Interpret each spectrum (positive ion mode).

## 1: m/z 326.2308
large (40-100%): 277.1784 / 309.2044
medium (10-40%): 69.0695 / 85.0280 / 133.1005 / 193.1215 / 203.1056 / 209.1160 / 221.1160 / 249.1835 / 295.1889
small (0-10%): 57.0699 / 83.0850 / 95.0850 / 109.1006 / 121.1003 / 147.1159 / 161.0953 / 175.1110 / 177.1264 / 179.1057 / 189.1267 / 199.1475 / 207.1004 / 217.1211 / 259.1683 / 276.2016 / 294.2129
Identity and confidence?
Likely formula C18H28O4 ([M+NH4]+, ion C18H32NO4+). Elutes at 10.1 min.
Peak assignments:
- 57.0699 C4H9+
- 69.0695 C5H9+
- 83.0850 C6H11+
- 85.0280 C4H5O2+
- 95.0850 C7H11+
- 109.1006 C8H13+
- 121.1003 C9H13+
- 133.1005 C10H13+
- 147.1159 C11H15+
- 161.0953 C11H13O+
- 175.1110 C12H15O+
- 177.1264 C12H17O+
- 179.1057 C11H15O2+
- 193.1215 C12H17O2+
- 199.1475 C15H19+
- 209.1160 C12H17O3+
- 249.1835 C16H25O2+ loss of C2H7NO2
- 259.1683 C17H23O2+ loss of CH9NO2
- 277.1784 C17H25O3+ loss of CH7NO
- 295.1889 C17H27O4+ loss of CH5N
- 309.2044 C18H29O4+ loss of NH3

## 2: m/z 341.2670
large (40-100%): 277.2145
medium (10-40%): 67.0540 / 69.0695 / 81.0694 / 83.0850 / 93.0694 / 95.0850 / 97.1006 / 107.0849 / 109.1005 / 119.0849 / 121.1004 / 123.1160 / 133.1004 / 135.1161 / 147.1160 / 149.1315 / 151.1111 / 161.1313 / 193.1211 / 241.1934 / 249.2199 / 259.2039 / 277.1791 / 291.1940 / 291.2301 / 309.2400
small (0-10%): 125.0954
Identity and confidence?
Likely formula C20H36O4 ([M+H]+, ion C20H37O4+). Class: Fatty Acyls. Elutes at 10.2 min.
Possible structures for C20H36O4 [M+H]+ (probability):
- dimethyl (E)-octadec-9-enedioate, COC(=O)CCCCCCCC=CCCCCCCCC(=O)OC 43%
- not listed 57%
Peak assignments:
- 67.0540 C5H7+
- 69.0695 C5H9+
- 81.0694 C6H9+
- 83.0850 C6H11+
- 93.0694 C7H9+
- 95.0850 C7H11+
- 97.1006 C7H13+
- 107.0849 C8H11+
- 109.1005 C8H13+
- 119.0849 C9H11+
- 121.1004 C9H13+
- 123.1160 C9H15+
- 125.0954 C8H13O+
- 133.1004 C10H13+
- 135.1161 C10H15+
- 147.1160 C11H15+
- 149.1315 C11H17+
- 151.1111 C10H15O+
- 161.1313 C12H17+
- 241.1934 C18H25+
- 249.2199 C17H29O+ loss of C3H8O3
- 259.2039 C18H27O+ loss of C2H10O3
- 277.2145 C18H29O2+ loss of C2H8O2
- 291.2301 C19H31O2+ loss of CH6O2
- 309.2400 C19H33O3+ loss of CH4O

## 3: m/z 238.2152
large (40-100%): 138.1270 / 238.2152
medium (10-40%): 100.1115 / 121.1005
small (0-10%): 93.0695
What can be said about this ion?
Likely formula C15H27NO ([M+H]+, ion C15H28NO+). Elutes at 10.2 min.
Peak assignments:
- 100.1115 C6H14N+
- 121.1005 C9H13+
- 138.1270 C9H16N+
- 238.2152 precursor

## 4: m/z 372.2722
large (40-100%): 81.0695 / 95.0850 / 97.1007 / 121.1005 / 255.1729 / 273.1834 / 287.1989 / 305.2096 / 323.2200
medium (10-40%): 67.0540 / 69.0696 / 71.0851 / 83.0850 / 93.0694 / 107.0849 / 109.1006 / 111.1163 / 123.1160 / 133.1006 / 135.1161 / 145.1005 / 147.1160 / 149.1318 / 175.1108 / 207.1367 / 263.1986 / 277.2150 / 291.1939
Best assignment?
Likely formula C20H34O5 ([M+NH4]+, ion C20H38NO5+). Elutes at 10.2 min.
Peak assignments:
- 67.0540 C5H7+
- 69.0696 C5H9+
- 71.0851 C5H11+
- 81.0695 C6H9+
- 83.0850 C6H11+
- 93.0694 C7H9+
- 95.0850 C7H11+
- 97.1007 C7H13+
- 107.0849 C8H11+
- 109.1006 C8H13+
- 111.1163 C8H15+
- 121.1005 C9H13+
- 123.1160 C9H15+
- 133.1006 C10H13+
- 135.1161 C10H15+
- 145.1005 C11H13+
- 147.1160 C11H15+
- 149.1318 C11H17+
- 175.1108 C12H15O+
- 255.1729 C18H23O+
- 263.1986 C17H27O2+
- 273.1834 C18H25O2+ loss of C2H13NO3
- 277.2150 C18H29O2+ loss of C2H9NO3
- 287.1989 C19H27O2+ loss of CH11NO3
- 291.1939 C18H27O3+ loss of C2H11NO2
- 305.2096 C19H29O3+ loss of CH9NO2
- 323.2200 C19H31O4+ loss of CH7NO

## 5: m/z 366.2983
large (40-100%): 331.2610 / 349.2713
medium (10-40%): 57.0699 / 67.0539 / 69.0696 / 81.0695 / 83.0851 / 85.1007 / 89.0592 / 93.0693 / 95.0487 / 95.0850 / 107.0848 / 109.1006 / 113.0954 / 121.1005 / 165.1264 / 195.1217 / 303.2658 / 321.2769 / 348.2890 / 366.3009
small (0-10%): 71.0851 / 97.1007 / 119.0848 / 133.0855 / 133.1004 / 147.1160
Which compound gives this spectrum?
Composition C22H40NO3+; not identified further. Elutes at 10.2 min.
Peak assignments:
- 57.0699 C4H9+
- 67.0539 C5H7+
- 69.0696 C5H9+
- 71.0851 C5H11+
- 81.0695 C6H9+
- 83.0851 C6H11+
- 85.1007 C6H13+
- 93.0693 C7H9+
- 95.0487 C6H7O+
- 95.0850 C7H11+
- 97.1007 C7H13+
- 107.0848 C8H11+
- 109.1006 C8H13+
- 113.0954 C7H13O+
- 119.0848 C9H11+
- 121.1005 C9H13+
- 133.1004 C10H13+
- 147.1160 C11H15+
- 165.1264 C11H17O+
- 303.2658 C21H35O+ loss of CH5NO2
- 321.2769 C21H37O2+ loss of CH3NO
- 331.2610 C22H35O2+ loss of H2O + NH3
- 349.2713 C22H37O3+ loss of NH3
- 366.3009 precursor

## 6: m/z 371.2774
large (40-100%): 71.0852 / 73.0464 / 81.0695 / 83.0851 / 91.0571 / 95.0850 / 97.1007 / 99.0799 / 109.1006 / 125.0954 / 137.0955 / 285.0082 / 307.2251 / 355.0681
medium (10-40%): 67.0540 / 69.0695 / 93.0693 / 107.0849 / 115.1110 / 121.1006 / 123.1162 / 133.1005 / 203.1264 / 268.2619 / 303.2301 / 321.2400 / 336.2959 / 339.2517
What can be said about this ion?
Composition C21H39O5+; not identified further. Another ion of the same compound would help confirm this. Elutes at 10.2 min.
Peak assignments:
- 67.0540 C5H7+
- 69.0695 C5H9+
- 71.0852 C5H11+
- 81.0695 C6H9+
- 83.0851 C6H11+
- 93.0693 C7H9+
- 95.0850 C7H11+
- 97.1007 C7H13+
- 99.0799 C6H11O+
- 107.0849 C8H11+
- 109.1006 C8H13+
- 115.1110 C7H15O+
- 121.1006 C9H13+
- 123.1162 C9H15+
- 125.0954 C8H13O+
- 133.1005 C10H13+
- 137.0955 C9H13O+
- 203.1264 C10H19O4+
- 303.2301 C20H31O2+ loss of CH8O3
- 307.2251 C19H31O3+ loss of C2H8O2
- 321.2400 C20H33O3+ loss of CH6O2
- 339.2517 C20H35O4+ loss of CH4O

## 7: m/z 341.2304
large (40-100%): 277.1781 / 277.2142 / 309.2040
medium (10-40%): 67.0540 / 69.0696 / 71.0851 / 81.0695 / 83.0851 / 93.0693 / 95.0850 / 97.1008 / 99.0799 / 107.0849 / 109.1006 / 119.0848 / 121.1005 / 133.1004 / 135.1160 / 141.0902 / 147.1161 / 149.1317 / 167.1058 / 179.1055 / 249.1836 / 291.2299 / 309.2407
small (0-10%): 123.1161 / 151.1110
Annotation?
Likely formula C19H32O5 ([M+H]+, ion C19H33O5+). Elutes at 10.2 min.
Peak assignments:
- 67.0540 C5H7+
- 69.0696 C5H9+
- 71.0851 C5H11+
- 81.0695 C6H9+
- 83.0851 C6H11+
- 93.0693 C7H9+
- 95.0850 C7H11+
- 97.1008 C7H13+
- 99.0799 C6H11O+
- 107.0849 C8H11+
- 109.1006 C8H13+
- 119.0848 C9H11+
- 121.1005 C9H13+
- 123.1161 C9H15+
- 133.1004 C10H13+
- 135.1160 C10H15+
- 141.0902 C8H13O2+
- 147.1161 C11H15+
- 149.1317 C11H17+
- 151.1110 C10H15O+
- 167.1058 C10H15O2+
- 179.1055 C11H15O2+
- 249.1836 C16H25O2+ loss of C3H8O3
- 277.1781 C17H25O3+ loss of C2H8O2
- 277.2142 C18H29O2+ loss of CH2O2 + H2O
- 309.2040 C18H29O4+ loss of CH4O

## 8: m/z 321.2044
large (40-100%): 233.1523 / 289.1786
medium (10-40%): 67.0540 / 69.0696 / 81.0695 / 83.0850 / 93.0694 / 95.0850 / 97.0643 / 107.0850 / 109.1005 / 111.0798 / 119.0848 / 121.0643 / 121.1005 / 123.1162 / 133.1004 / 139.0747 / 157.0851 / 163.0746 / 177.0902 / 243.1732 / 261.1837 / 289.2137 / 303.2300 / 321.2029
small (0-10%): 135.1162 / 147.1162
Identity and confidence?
Composition C19H29O4+; not identified further. Elutes at 10.2 min.
Peak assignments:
- 67.0540 C5H7+
- 69.0696 C5H9+
- 81.0695 C6H9+
- 83.0850 C6H11+
- 93.0694 C7H9+
- 95.0850 C7H11+
- 97.0643 C6H9O+
- 107.0850 C8H11+
- 109.1005 C8H13+
- 111.0798 C7H11O+
- 119.0848 C9H11+
- 121.0643 C8H9O+
- 121.1005 C9H13+
- 123.1162 C9H15+
- 133.1004 C10H13+
- 135.1162 C10H15+
- 139.0747 C8H11O2+
- 147.1162 C11H15+
- 157.0851 C8H13O3+
- 163.0746 C10H11O2+
- 177.0902 C11H13O2+
- 233.1523 C15H21O2+ loss of C4H8O2
- 243.1732 C17H23O+ loss of C2H6O3
- 261.1837 C17H25O2+ loss of C2H4O2
- 289.1786 C18H25O3+ loss of CH4O
- 321.2029 precursor

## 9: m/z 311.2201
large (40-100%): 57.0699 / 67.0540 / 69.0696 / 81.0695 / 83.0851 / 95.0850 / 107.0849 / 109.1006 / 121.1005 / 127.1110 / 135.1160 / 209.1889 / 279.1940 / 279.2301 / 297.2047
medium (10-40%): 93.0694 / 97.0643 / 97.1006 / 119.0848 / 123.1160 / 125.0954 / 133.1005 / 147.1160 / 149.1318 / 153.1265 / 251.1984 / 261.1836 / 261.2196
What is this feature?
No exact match. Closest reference: FA 18:2;O ([M+H]+ 297.2424), shifted by +13.9793 (+O -H2). Formula C18H30O4, [M+H]+. The formula is firmer than the structure. Elutes at 10.2 min.
Peak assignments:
- 57.0699 C4H9+
- 67.0540 C5H7+
- 69.0696 C5H9+
- 81.0695 C6H9+
- 83.0851 C6H11+
- 93.0694 C7H9+
- 95.0850 C7H11+
- 97.0643 C6H9O+
- 97.1006 C7H13+
- 107.0849 C8H11+
- 109.1006 C8H13+
- 119.0848 C9H11+
- 121.1005 C9H13+
- 123.1160 C9H15+
- 125.0954 C8H13O+
- 133.1005 C10H13+
- 135.1160 C10H15+
- 147.1160 C11H15+
- 149.1318 C11H17+
- 153.1265 C10H17O+

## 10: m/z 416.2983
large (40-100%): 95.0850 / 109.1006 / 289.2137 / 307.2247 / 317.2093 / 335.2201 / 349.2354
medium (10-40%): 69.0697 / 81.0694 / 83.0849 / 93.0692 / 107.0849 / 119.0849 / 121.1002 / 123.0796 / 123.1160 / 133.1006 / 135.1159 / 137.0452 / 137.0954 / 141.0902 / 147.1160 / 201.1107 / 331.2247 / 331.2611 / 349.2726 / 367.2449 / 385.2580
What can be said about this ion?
Likely formula C22H38O6 ([M+NH4]+, ion C22H42NO6+). Elutes at 10.3 min.
Peak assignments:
- 69.0697 C5H9+
- 81.0694 C6H9+
- 83.0849 C6H11+
- 93.0692 C7H9+
- 95.0850 C7H11+
- 107.0849 C8H11+
- 109.1006 C8H13+
- 119.0849 C9H11+
- 121.1002 C9H13+
- 123.0796 C8H11O+
- 123.1160 C9H15+
- 133.1006 C10H13+
- 135.1159 C10H15+
- 137.0954 C9H13O+
- 141.0902 C8H13O2+
- 147.1160 C11H15+
- 201.1107 C10H17O4+
- 289.2137 C19H29O2+
- 307.2247 C19H31O3+
- 317.2093 C20H29O3+ loss of C2H13NO3
- 331.2247 C21H31O3+ loss of CH11NO3
- 335.2201 C20H31O4+ loss of C2H11NO2
- 349.2354 C21H33O4+ loss of CH9NO2
- 367.2449 C21H35O5+ loss of CH7NO

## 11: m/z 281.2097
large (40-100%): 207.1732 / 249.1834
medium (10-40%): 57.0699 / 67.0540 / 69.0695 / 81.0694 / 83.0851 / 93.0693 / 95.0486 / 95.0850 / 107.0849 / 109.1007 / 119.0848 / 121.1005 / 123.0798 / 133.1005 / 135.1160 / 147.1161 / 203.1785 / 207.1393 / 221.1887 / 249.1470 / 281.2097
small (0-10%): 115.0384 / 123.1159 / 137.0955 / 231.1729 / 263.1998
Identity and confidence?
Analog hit: Methyl jasmonate | CCC=CCC1C(=O)CCC1CC(=O)OC | [M+H]+ | delta +56.0626 | +C4H8. Likely C17H28O3, observed as [M+H]+. The formula is firmer than the structure. Elutes at 10.3 min.
Peak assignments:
- 57.0699 C4H9+
- 67.0540 C5H7+
- 69.0695 C5H9+
- 81.0694 C6H9+
- 83.0851 C6H11+
- 93.0693 C7H9+
- 95.0486 C6H7O+
- 95.0850 C7H11+
- 107.0849 C8H11+
- 109.1007 C8H13+
- 119.0848 C9H11+
- 121.1005 C9H13+
- 123.0798 C8H11O+
- 123.1159 C9H15+
- 133.1005 C10H13+
- 135.1160 C10H15+
- 147.1161 C11H15+
- 203.1785 C15H23+ loss of C2H6O3
- 207.1732 C14H23O+ loss of C3H6O2
- 221.1887 C15H25O+ loss of C2H4O2
- 231.1729 C16H23O+ loss of CH6O2
- 249.1834 C16H25O2+ loss of CH4O
- 263.1998 C17H27O2+ loss of H2O
- 281.2097 precursor

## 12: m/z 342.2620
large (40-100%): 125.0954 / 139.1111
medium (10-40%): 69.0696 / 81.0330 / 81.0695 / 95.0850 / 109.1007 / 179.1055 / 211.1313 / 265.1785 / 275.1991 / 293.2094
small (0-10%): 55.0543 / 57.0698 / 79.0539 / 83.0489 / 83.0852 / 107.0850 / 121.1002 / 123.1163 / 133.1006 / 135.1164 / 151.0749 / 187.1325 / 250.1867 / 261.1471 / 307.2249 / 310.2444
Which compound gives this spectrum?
Composition C19H36NO4+; not identified further. Elutes at 10.3 min.
Peak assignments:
- 55.0543 C4H7+
- 57.0698 C4H9+
- 69.0696 C5H9+
- 79.0539 C6H7+
- 81.0330 C5H5O+
- 81.0695 C6H9+
- 83.0489 C5H7O+
- 83.0852 C6H11+
- 95.0850 C7H11+
- 107.0850 C8H11+
- 109.1007 C8H13+
- 121.1002 C9H13+
- 123.1163 C9H15+
- 125.0954 C8H13O+
- 133.1006 C10H13+
- 135.1164 C10H15+
- 139.1111 C9H15O+
- 151.0749 C9H11O2+
- 179.1055 C11H15O2+
- 187.1325 C10H19O3+
- 211.1313 C12H19O3+
- 265.1785 C16H25O3+ loss of C3H11NO
- 275.1991 C18H27O2+ loss of CH9NO2
- 293.2094 C18H29O3+ loss of CH7NO
- 307.2249 C19H31O3+ loss of H2O + NH3

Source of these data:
Source given for the study: environmental samples
Run details: material: algae extract 15% in marine DOM; extract: PPL solid-phase extraction; method: laboratory 30
Study: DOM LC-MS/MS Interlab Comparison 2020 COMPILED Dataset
